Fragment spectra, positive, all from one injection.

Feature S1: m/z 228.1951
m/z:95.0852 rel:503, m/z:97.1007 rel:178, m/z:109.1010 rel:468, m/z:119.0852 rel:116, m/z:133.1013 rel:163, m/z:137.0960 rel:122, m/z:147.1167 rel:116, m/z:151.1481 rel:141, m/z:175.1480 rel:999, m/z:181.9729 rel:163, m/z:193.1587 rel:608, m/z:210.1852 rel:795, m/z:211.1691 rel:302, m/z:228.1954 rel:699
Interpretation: Composition C13H26NO2+; not identified further. Likely class: Fatty Acyls. (p = 1.00). Retention 419 s.
Annotated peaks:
95.0852: C7H11+
97.1007: C7H13+
109.1010: C8H13+
119.0852: C9H11+
133.1013: C10H13+ (loss of C3H13NO2)
147.1167: C11H15+ (loss of C2H11NO2)
151.1481: C11H19+ (loss of C2H7NO2)
175.1480: C13H19+ (loss of 2 H2O + NH3)
193.1587: C13H21O+ (loss of H2O + NH3)
210.1852: C13H24NO+ (loss of H2O)
211.1691: C13H23O2+ (loss of NH3)
228.1954: C13H26NO2+ precursor

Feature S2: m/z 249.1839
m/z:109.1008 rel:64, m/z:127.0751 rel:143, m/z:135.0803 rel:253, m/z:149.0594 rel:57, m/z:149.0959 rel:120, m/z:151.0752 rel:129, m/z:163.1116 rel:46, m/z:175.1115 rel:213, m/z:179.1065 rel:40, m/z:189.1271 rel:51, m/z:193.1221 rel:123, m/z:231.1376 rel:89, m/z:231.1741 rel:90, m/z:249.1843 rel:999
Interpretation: Composition C16H25O2+; not identified further. (p = 1.00). Retention 522 s.
Annotated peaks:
109.1008: C8H13+
127.0751: C7H11O2+
135.0803: C9H11O+
149.0594: C9H9O2+
149.0959: C10H13O+
151.0752: C9H11O2+ (loss of C7H14)
163.1116: C11H15O+ (loss of C5H10O)
175.1115: C12H15O+ (loss of C4H10O)
179.1065: C11H15O2+ (loss of C5H10)
189.1271: C13H17O+ (loss of C3H8O)
193.1221: C12H17O2+ (loss of C4H8)
231.1741: C16H23O+ (loss of H2O)
249.1843: C16H25O2+ precursor

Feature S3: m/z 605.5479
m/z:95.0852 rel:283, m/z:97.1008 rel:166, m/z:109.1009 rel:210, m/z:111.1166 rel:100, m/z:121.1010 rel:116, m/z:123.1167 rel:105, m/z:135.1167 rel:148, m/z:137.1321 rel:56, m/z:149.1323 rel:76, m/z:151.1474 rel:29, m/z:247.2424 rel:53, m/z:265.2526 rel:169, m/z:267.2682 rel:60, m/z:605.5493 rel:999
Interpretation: Ion C39H73O4+, likely [M+H-H2O]+ of C39H74O5; structure open. Likely class: Glycerolipids. (p = 0.93). Retention 546 s.
Annotated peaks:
95.0852: C7H11+
97.1008: C7H13+
109.1009: C8H13+
111.1166: C8H15+
121.1010: C9H13+
123.1167: C9H15+
135.1167: C10H15+
137.1321: C10H17+
149.1323: C11H17+
151.1474: C11H19+
247.2424: C18H31+
265.2526: C18H33O+
267.2682: C18H35O+
605.5493: C39H73O4+ precursor

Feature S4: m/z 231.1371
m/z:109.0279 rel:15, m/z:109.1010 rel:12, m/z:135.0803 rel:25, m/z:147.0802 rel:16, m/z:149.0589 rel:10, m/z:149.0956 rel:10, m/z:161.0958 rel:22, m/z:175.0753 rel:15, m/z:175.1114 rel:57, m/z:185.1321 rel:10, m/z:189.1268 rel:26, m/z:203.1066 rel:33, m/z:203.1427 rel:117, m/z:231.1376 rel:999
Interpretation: Composition C15H19O2+; not identified further. (p = 1.00). Retention 547 s.
Annotated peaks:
109.0279: C6H5O2+
109.1010: C8H13+
135.0803: C9H11O+ (loss of C6H8O)
147.0802: C10H11O+ (loss of C5H8O)
149.0589: C9H9O2+ (loss of C6H10)
149.0956: C10H13O+ (loss of C5H6O)
161.0958: C11H13O+ (loss of C4H6O)
175.0753: C11H11O2+ (loss of C4H8)
175.1114: C12H15O+ (loss of C3H4O)
185.1321: C14H17+ (loss of CH2O2)
189.1268: C13H17O+ (loss of C2H2O)
203.1066: C13H15O2+ (loss of C2H4)
203.1427: C14H19O+ (loss of CO)
231.1376: C15H19O2+ precursor

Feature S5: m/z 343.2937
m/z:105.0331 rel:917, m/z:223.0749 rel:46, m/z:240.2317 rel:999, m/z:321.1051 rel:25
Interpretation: Composition C19H39N2O3+; not identified further. Likely class: Carboxylic acids and derivatives. (p = 1.00). Retention 560 s.
Annotated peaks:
105.0331: C7H5O+
240.2317: C15H30NO+

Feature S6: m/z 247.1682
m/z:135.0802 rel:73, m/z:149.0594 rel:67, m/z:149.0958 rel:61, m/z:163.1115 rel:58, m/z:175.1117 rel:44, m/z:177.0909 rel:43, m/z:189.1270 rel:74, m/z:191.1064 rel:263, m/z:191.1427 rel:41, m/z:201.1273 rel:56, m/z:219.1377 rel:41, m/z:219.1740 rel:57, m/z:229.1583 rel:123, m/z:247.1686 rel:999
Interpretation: Composition C16H23O2+; not identified further. (p = 0.99). Retention 585 s.
Annotated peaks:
135.0802: C9H11O+
149.0594: C9H9O2+ (loss of C7H14)
149.0958: C10H13O+ (loss of C6H10O)
163.1115: C11H15O+ (loss of C5H8O)
175.1117: C12H15O+ (loss of C4H8O)
177.0909: C11H13O2+ (loss of C5H10)
189.1270: C13H17O+ (loss of C3H6O)
191.1064: C12H15O2+ (loss of C4H8)
191.1427: C13H19O+ (loss of C3H4O)
201.1273: C14H17O+ (loss of C2H6O)
219.1377: C14H19O2+ (loss of C2H4)
219.1740: C15H23O+ (loss of CO)
229.1583: C16H21O+ (loss of H2O)
247.1686: C16H23O2+ precursor

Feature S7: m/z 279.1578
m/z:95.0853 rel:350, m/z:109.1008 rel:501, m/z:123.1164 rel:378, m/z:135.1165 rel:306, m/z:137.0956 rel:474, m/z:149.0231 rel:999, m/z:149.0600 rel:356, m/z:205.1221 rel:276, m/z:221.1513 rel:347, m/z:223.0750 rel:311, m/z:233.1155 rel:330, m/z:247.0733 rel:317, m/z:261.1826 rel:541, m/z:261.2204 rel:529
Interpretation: Composition C16H23O4+; not identified further. (p = 0.98). Retention 588 s.
Chance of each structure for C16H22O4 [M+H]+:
Octyl hydrogen phthalate, CCCCCCCCOC(=O)c1ccccc1C(=O)O 6%
Diisobutyl phthalate, CC(C)COC(=O)c1ccccc1C(=O)OCC(C)C 4%
something else 90%
Annotated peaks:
95.0853: C7H11+
109.1008: C8H13+
123.1164: C9H15+
135.1165: C10H15+
137.0956: C9H13O+
149.0231: C8H5O3+
149.0600: C9H9O2+
205.1221: C13H17O2+ (loss of C3H6O2)
233.1155: C14H17O3+ (loss of C2H6O)

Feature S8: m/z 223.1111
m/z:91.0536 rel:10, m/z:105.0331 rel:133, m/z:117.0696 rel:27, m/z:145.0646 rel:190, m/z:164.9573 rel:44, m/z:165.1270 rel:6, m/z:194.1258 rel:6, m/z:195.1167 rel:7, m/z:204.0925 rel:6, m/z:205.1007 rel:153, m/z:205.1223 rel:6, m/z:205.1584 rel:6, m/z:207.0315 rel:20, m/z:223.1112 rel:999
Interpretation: Ion C16H15O+, likely [M+H]+ of C16H14O; structure open. (p = 0.92). Retention 594 s.
Chance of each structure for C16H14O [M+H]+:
Dypnone, CC(=CC(=O)c1ccccc1)c1ccccc1 27%
2-methyl-1,3-diphenylprop-2-en-1-one, CC(=Cc1ccccc1)C(=O)c1ccccc1 4%
something else 69%
Annotated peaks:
91.0536: C7H7+
105.0331: C7H5O+
117.0696: C9H9+
145.0646: C10H9O+ (loss of C6H6)
205.1007: C16H13+ (loss of H2O)
223.1112: C16H15O+ precursor

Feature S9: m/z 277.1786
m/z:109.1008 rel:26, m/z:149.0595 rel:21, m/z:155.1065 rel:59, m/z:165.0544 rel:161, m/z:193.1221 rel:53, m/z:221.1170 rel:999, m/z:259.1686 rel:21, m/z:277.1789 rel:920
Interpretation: Composition C17H25O3+; not identified further. (p = 1.00). Retention 601 s.
Annotated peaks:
155.1065: C9H15O2+
165.0544: C9H9O3+
193.1221: C12H17O2+ (loss of C5H8O)
221.1170: C13H17O3+ (loss of C4H8)
277.1789: C17H25O3+ precursor

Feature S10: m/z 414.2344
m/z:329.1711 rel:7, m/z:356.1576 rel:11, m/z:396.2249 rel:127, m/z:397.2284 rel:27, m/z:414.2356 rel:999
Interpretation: Ion C21H33N3NaO4+, likely [M+Na]+ of C21H33N3O4; structure open. Likely class: Benzene and substituted derivatives. This ion alone may not settle the call. (p = 0.91). Retention 605 s.
Annotated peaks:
329.1711: C18H26NaO4+ (loss of C3H7N3)
356.1576: C17H23N3NaO4+ (loss of C4H10)
396.2249: C21H31N3NaO3+ (loss of H2O)
414.2356: C21H33N3NaO4+ precursor

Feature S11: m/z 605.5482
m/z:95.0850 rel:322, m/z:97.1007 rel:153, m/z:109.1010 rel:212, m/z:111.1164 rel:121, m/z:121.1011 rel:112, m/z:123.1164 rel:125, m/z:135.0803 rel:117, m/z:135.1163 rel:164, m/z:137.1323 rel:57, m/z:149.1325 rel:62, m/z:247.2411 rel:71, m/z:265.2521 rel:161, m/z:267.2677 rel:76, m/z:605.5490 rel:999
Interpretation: Composition C39H73O4+; not identified further. Likely class: Glycerolipids. (p = 1.00). Retention 612 s.
Annotated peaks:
95.0850: C7H11+
97.1007: C7H13+
109.1010: C8H13+
111.1164: C8H15+
121.1011: C9H13+
123.1164: C9H15+
135.0803: C9H11O+
135.1163: C10H15+
137.1323: C10H17+
149.1325: C11H17+
247.2411: C18H31+
265.2521: C18H33O+
267.2677: C18H35O+
605.5490: C39H73O4+ precursor

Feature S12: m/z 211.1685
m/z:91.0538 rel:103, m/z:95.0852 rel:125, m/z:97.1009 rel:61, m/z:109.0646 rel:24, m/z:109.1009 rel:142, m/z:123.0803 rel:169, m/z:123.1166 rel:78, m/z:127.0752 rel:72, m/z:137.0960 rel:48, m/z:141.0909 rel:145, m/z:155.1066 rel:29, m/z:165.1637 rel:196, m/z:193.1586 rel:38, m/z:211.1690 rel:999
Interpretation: Ion C13H23O2+, likely [M+H]+ of C13H22O2; structure open. (p = 0.97). Retention 622 s.
Chance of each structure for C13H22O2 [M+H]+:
2-heptyl-3,4-dimethyl-2H-furan-5-one, CCCCCCCC1OC(=O)C(C)=C1C 18%
5-methyl-3-(5-methylheptyl)furan-2(5H)-one, CCC(C)CCCCC1=CC(C)OC1=O 7%
something else 75%
Annotated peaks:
91.0538: C7H7+
95.0852: C7H11+
97.1009: C7H13+
109.0646: C7H9O+
109.1009: C8H13+
123.0803: C8H11O+ (loss of C5H12O)
123.1166: C9H15+ (loss of C4H8O2)
127.0752: C7H11O2+ (loss of C6H12)
137.0960: C9H13O+ (loss of C4H10O)
141.0909: C8H13O2+ (loss of C5H10)
155.1066: C9H15O2+ (loss of C4H8)
165.1637: C12H21+ (loss of CH2O2)
193.1586: C13H21O+ (loss of H2O)
211.1690: C13H23O2+ precursor

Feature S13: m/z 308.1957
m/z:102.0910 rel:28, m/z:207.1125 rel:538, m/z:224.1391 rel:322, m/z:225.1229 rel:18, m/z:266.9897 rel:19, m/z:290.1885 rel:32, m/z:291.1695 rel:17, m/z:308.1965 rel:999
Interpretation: Ion C16H26N3O3+, likely [M+H]+ of C16H25N3O3; structure open. (p = 0.98). Retention 638 s.
Annotated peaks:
102.0910: C5H12NO+
207.1125: C11H15N2O2+
224.1391: C11H18N3O2+ (loss of C5H8O)
308.1965: C16H26N3O3+ precursor

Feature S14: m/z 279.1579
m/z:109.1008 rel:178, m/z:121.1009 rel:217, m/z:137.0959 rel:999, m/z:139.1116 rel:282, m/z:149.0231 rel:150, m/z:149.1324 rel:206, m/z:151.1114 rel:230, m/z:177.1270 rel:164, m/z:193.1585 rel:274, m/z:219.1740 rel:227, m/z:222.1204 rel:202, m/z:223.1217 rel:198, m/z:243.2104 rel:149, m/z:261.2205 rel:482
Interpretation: Ion C16H23O4+, likely [M+H]+ of C16H22O4; structure open. (p = 0.94). Retention 650 s.
Chance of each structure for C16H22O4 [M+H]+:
Dibutyl phthalate, CCCCOC(=O)c1ccccc1C(=O)OCCCC 11%
Diisobutyl phthalate, CC(C)COC(=O)c1ccccc1C(=O)OCC(C)C 3%
something else 86%
Annotated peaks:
109.1008: C8H13+
121.1009: C9H13+
137.0959: C9H13O+
139.1116: C9H15O+
149.0231: C8H5O3+
149.1324: C11H17+
151.1114: C10H15O+
177.1270: C12H17O+
193.1585: C13H21O+ (loss of C3H2O3)

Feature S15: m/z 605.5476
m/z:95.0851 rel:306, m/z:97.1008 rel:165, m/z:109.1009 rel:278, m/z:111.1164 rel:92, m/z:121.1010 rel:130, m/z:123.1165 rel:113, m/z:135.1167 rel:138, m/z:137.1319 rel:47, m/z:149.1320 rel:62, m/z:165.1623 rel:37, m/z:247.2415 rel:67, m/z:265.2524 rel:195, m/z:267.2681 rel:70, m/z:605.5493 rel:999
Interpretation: Ion C39H73O4+, likely [M+H-H2O]+ of C39H74O5; structure open. (p = 0.92). Retention 693 s.
Annotated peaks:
95.0851: C7H11+
97.1008: C7H13+
109.1009: C8H13+
111.1164: C8H15+
121.1010: C9H13+
123.1165: C9H15+
135.1167: C10H15+
137.1319: C10H17+
149.1320: C11H17+
247.2415: C18H31+
265.2524: C18H33O+
267.2681: C18H35O+
605.5493: C39H73O4+ precursor

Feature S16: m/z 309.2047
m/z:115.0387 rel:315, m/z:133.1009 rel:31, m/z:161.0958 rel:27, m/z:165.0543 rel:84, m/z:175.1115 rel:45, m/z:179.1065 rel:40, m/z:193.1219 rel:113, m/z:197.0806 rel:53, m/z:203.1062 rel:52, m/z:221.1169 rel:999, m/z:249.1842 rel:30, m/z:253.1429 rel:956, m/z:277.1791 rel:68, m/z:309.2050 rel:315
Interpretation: Composition C18H29O4+; not identified further. (p = 0.99). Retention 698 s.
Annotated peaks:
115.0387: C5H7O3+
165.0543: C9H9O3+
175.1115: C12H15O+
179.1065: C11H15O2+
193.1219: C12H17O2+
197.0806: C10H13O4+
221.1169: C13H17O3+ (loss of C5H12O)
253.1429: C14H21O4+ (loss of C4H8)
277.1791: C17H25O3+ (loss of CH4O)
309.2050: C18H29O4+ precursor

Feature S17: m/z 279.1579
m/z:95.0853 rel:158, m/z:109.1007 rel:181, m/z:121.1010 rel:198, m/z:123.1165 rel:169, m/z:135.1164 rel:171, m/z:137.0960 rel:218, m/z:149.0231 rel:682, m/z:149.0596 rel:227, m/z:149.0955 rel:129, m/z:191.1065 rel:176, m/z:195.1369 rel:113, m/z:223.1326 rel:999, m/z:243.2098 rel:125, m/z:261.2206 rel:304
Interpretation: Ion C16H23O4+, likely [M+H]+ of C16H22O4; structure open. Likely class: Benzene and substituted derivatives. (p = 0.95). Retention 707 s.
Chance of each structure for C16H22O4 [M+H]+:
Dibutyl phthalate, CCCCOC(=O)c1ccccc1C(=O)OCCCC 19%
Diisobutyl phthalate, CC(C)COC(=O)c1ccccc1C(=O)OCC(C)C 12%
something else 69%
Annotated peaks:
95.0853: C7H11+
109.1007: C8H13+
121.1010: C9H13+
123.1165: C9H15+
135.1164: C10H15+
137.0960: C9H13O+
149.0231: C8H5O3+
149.0596: C9H9O2+
149.0955: C10H13O+
191.1065: C12H15O2+ (loss of C4H8O2)
195.1369: C12H19O2+ (loss of C4H4O2)
223.1326: C13H19O3+ (loss of C3H4O)

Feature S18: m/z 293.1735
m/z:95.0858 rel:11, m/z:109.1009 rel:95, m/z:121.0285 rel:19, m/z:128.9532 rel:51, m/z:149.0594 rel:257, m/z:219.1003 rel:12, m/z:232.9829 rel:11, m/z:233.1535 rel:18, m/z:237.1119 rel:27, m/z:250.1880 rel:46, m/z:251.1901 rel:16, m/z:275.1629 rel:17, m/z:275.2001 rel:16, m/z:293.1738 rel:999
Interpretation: Composition C17H25O4+; not identified further. (p = 1.00). Retention 740 s.
Annotated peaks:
95.0858: C7H11+
109.1009: C8H13+
121.0285: C7H5O2+
149.0594: C9H9O2+
219.1003: C13H15O3+ (loss of C4H10O)
233.1535: C15H21O2+ (loss of C2H4O2)
237.1119: C13H17O4+ (loss of C4H8)
275.1629: C17H23O3+ (loss of H2O)
293.1738: C17H25O4+ precursor

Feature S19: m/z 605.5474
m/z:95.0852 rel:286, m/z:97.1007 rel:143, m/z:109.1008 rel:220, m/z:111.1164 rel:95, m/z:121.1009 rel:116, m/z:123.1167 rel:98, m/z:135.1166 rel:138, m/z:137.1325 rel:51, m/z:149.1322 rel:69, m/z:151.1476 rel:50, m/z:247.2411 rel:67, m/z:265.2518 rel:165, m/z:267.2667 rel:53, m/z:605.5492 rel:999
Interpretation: Ion C39H73O4+, likely [M+H-H2O]+ of C39H74O5; structure open. Likely class: Glycerolipids. (p = 0.93). Retention 756 s.
Annotated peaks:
95.0852: C7H11+
97.1007: C7H13+
109.1008: C8H13+
111.1164: C8H15+
121.1009: C9H13+
123.1167: C9H15+
135.1166: C10H15+
137.1325: C10H17+
149.1322: C11H17+
151.1476: C11H19+
247.2411: C18H31+
265.2518: C18H33O+
267.2667: C18H35O+
605.5492: C39H73O4+ precursor

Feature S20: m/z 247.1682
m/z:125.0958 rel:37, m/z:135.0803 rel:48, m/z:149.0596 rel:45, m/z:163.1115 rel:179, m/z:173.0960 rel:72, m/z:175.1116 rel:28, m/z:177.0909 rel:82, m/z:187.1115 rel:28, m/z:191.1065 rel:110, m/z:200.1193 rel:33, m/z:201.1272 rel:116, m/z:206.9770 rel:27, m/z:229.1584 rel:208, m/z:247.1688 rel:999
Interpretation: Ion C16H23O2+, likely [M+H]+ of C16H22O2; structure open. (p = 0.94). Retention 790 s.
Annotated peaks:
125.0958: C8H13O+
135.0803: C9H11O+
149.0596: C9H9O2+ (loss of C7H14)
163.1115: C11H15O+ (loss of C5H8O)
173.0960: C12H13O+ (loss of C4H10O)
175.1116: C12H15O+ (loss of C4H8O)
177.0909: C11H13O2+ (loss of C5H10)
187.1115: C13H15O+ (loss of C3H8O)
191.1065: C12H15O2+ (loss of C4H8)
200.1193: C14H16O+•
201.1272: C14H17O+ (loss of C2H6O)
229.1584: C16H21O+ (loss of H2O)
247.1688: C16H23O2+ precursor

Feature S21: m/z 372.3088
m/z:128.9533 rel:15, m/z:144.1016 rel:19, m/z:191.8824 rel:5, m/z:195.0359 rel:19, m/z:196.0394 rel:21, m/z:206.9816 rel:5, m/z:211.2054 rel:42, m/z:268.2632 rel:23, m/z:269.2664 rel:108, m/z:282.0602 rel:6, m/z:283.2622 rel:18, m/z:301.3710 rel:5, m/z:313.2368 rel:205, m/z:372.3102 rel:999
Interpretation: Composition C21H42NO4+; not identified further. (p = 0.99). Retention 791 s.
Annotated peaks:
144.1016: C7H14NO2+
211.2054: C14H27O+
268.2632: C17H34NO+
283.2622: C18H35O2+ (loss of C3H7NO2)
313.2368: C18H33O4+ (loss of C3H9N)
372.3102: C21H42NO4+ precursor

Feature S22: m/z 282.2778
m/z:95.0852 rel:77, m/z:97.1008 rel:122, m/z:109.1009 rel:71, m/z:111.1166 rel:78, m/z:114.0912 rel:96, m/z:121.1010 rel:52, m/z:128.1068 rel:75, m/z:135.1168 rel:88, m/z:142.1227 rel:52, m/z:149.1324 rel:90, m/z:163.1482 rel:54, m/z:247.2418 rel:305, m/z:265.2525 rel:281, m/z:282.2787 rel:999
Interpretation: FA 18:1 amide, C18H35NO, [M+H]+ (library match). Retention 797 s.
Annotated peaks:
95.0852: C7H11+
97.1008: C7H13+
109.1009: C8H13+
111.1166: C8H15+
114.0912: C6H12NO+
121.1010: C9H13+
128.1068: C7H14NO+
135.1168: C10H15+
142.1227: C8H16NO+
149.1324: C11H17+
247.2418: C18H31+ (loss of H2O + NH3)
265.2525: C18H33O+ (loss of NH3)
282.2787: C18H36NO+ precursor

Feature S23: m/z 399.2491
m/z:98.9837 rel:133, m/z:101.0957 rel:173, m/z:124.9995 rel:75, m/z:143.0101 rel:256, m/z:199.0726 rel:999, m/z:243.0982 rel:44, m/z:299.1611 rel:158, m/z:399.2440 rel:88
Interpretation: [M+H]+ of Tri(butoxyethyl)phosphate (C18H39O7P); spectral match. O(CCCC)CCOP(=O)(OCCOCCCC)OCCOCCCC. Class: Organic acids and derivatives > Organic phosphoric acids and derivatives. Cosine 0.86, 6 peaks. Retention 808 s.
Annotated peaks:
124.9995: C2H6O4P+
143.0101: C2H8O5P+
199.0726: C6H16O5P+
243.0982: C8H20O6P+
299.1611: C12H28O6P+ (piece *OP(=O)(OCCOCCCC)OCCOCCCC)

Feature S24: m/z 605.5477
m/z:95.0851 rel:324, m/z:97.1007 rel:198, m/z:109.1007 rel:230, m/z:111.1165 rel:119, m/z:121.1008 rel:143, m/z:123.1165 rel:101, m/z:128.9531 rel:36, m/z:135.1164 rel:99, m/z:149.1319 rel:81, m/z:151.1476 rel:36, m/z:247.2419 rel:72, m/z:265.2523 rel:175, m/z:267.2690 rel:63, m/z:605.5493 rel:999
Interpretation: Ion C39H73O4+, likely [M+H-H2O]+ of C39H74O5; structure open. Likely class: Glycerolipids. (p = 0.93). Retention 817 s.
Annotated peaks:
95.0851: C7H11+
97.1007: C7H13+
109.1007: C8H13+
111.1165: C8H15+
121.1008: C9H13+
123.1165: C9H15+
135.1164: C10H15+
149.1319: C11H17+
151.1476: C11H19+
247.2419: C18H31+
265.2523: C18H33O+
267.2690: C18H35O+
605.5493: C39H73O4+ precursor

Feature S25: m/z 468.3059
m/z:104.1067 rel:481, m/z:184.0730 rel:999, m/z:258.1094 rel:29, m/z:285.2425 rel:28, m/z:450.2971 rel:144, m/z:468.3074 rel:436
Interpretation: Fragments are those of a lysophosphatidylcholine. Mass fits LPC 14:0, C22H46NO7P, as [M+H]+. Retention 835 s.
Annotated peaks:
104.1067: C5H14NO+
184.0730: C5H15NO4P+
450.2971: C22H45NO6P+ (loss of H2O)
468.3074: C22H47NO7P+ precursor

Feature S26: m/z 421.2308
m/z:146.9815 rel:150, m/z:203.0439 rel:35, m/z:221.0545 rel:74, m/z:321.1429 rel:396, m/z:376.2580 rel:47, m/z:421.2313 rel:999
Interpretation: Ion C18H39NaO7P+, likely [M+Na]+ of C18H39O7P; structure open. Likely class: Organic phosphoric acids and derivatives. (p = 0.99). Retention 844 s.
Chance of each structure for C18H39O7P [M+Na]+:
Tri(butoxyethyl)phosphate, CCCCOCCOP(=O)(OCCOCCCC)OCCOCCCC 17%
something else 83%
Annotated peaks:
146.9815: C2H5NaO4P+
203.0439: C6H13NaO4P+
221.0545: C6H15NaO5P+
321.1429: C12H27NaO6P+
421.2313: C18H39NaO7P+ precursor

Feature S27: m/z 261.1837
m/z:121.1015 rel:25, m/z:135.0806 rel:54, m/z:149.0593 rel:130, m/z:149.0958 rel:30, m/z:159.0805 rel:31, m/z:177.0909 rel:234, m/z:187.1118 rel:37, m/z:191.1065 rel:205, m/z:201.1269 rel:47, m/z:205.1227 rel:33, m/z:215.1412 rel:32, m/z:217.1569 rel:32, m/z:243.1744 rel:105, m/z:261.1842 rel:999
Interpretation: Ion C17H25O2+, likely [M+H]+ of C17H24O2; structure open. (p = 0.84). Retention 862 s.
Annotated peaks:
121.1015: C9H13+
135.0806: C9H11O+
149.0593: C9H9O2+
149.0958: C10H13O+
159.0805: C11H11O+
177.0909: C11H13O2+ (loss of C6H12)
187.1118: C13H15O+ (loss of C4H10O)
191.1065: C12H15O2+ (loss of C5H10)
201.1269: C14H17O+ (loss of C3H8O)
205.1227: C13H17O2+ (loss of C4H8)
243.1744: C17H23O+ (loss of H2O)
261.1842: C17H25O2+ precursor

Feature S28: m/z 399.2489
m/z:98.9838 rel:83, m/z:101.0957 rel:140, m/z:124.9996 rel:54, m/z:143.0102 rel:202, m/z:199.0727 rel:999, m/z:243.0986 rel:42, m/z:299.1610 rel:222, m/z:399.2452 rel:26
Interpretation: Tri(butoxyethyl)phosphate, C18H39O7P, [M+H]+, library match (level 2). SMILES CCCCOCCOP(=O)(OCCOCCCC)OCCOCCCC. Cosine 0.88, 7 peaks. Retention 868 s.
Annotated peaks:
98.9838: H4O4P+
101.0957: C6H13O+ (piece *CCOCCCC)
124.9996: C2H6O4P+
143.0102: C2H8O5P+
199.0727: C6H16O5P+
243.0986: C8H20O6P+
299.1610: C12H28O6P+ (piece *OP(=O)(OCCOCCCC)OCCOCCCC)
399.2452: C18H40O7P+ precursor

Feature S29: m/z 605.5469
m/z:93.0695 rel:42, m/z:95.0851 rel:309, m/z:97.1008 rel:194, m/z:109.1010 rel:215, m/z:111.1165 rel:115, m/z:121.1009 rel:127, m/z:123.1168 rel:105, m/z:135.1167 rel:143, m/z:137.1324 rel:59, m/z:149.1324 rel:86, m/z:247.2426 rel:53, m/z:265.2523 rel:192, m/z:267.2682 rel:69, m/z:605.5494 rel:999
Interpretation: Ion C39H73O4+, likely [M+H-H2O]+ of C39H74O5; structure open. Likely class: Glycerolipids. (p = 0.94). Retention 879 s.
Annotated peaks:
93.0695: C7H9+
95.0851: C7H11+
97.1008: C7H13+
109.1010: C8H13+
111.1165: C8H15+
121.1009: C9H13+
123.1168: C9H15+
135.1167: C10H15+
137.1324: C10H17+
149.1324: C11H17+
247.2426: C18H31+
265.2523: C18H33O+
267.2682: C18H35O+
605.5494: C39H73O4+ precursor

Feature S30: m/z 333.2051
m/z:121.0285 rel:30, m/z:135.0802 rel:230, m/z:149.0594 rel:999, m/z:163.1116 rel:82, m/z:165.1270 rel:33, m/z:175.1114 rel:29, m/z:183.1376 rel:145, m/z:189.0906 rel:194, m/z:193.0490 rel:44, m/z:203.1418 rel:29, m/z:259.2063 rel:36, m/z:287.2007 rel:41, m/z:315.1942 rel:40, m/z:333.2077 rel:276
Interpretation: Composition C20H29O4+; not identified further. (p = 0.99). Retention 883 s.
Annotated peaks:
135.0802: C9H11O+
149.0594: C9H9O2+
163.1116: C11H15O+
183.1376: C11H19O2+
189.0906: C12H13O2+
193.0490: C10H9O4+
287.2007: C19H27O2+ (loss of CH2O2)
315.1942: C20H27O3+ (loss of H2O)
333.2077: C20H29O4+ precursor

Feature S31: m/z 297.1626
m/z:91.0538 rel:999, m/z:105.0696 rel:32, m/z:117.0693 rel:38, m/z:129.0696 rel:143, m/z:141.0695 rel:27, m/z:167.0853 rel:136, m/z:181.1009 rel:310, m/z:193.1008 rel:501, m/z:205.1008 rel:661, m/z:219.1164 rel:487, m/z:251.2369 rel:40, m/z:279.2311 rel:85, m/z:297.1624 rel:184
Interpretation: Composition C23H21+; not identified further. (p = 0.94). Retention 894 s.
Annotated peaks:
91.0538: C7H7+
129.0696: C10H9+
167.0853: C13H11+
181.1009: C14H13+
193.1008: C15H13+
205.1008: C16H13+ (loss of C7H8)
219.1164: C17H15+ (loss of C6H6)
297.1624: C23H21+ precursor

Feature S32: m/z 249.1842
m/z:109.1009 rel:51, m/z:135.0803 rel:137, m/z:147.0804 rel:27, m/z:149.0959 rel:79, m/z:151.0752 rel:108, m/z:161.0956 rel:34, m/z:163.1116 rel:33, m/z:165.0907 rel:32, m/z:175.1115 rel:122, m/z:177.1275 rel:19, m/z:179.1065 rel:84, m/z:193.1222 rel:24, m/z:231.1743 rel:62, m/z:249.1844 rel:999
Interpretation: Ion C16H25O2+, likely [M+H]+ of C16H24O2; structure open. (p = 0.97). Retention 901 s.
Annotated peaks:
109.1009: C8H13+
135.0803: C9H11O+
147.0804: C10H11O+
149.0959: C10H13O+
151.0752: C9H11O2+ (loss of C7H14)
161.0956: C11H13O+ (loss of C5H12O)
163.1116: C11H15O+ (loss of C5H10O)
165.0907: C10H13O2+ (loss of C6H12)
175.1115: C12H15O+ (loss of C4H10O)
177.1275: C12H17O+ (loss of C4H8O)
179.1065: C11H15O2+ (loss of C5H10)
193.1222: C12H17O2+ (loss of C4H8)
231.1743: C16H23O+ (loss of H2O)
249.1844: C16H25O2+ precursor

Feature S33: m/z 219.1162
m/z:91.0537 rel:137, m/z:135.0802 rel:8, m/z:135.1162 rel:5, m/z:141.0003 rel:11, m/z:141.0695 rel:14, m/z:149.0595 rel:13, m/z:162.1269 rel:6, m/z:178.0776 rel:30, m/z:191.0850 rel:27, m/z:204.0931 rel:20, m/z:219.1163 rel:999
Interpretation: Best ion formula, uncertain: C17H15+. (p = 0.51). Retention 913 s.
Annotated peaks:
91.0537: C7H7+
141.0695: C11H9+ (loss of C6H6)
178.0776: C14H10+•
191.0850: C15H11+ (loss of C2H4)
204.0931: C16H12+•
219.1163: C17H15+ precursor

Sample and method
Source: Homo sapiens
MS platform: LTQ Orbitrap Velos
Method: lipidomics, positive mode
Time: 0 hours
Treatment: icMERS-CoV infection
Material: Calu-3 2B4 cells
Data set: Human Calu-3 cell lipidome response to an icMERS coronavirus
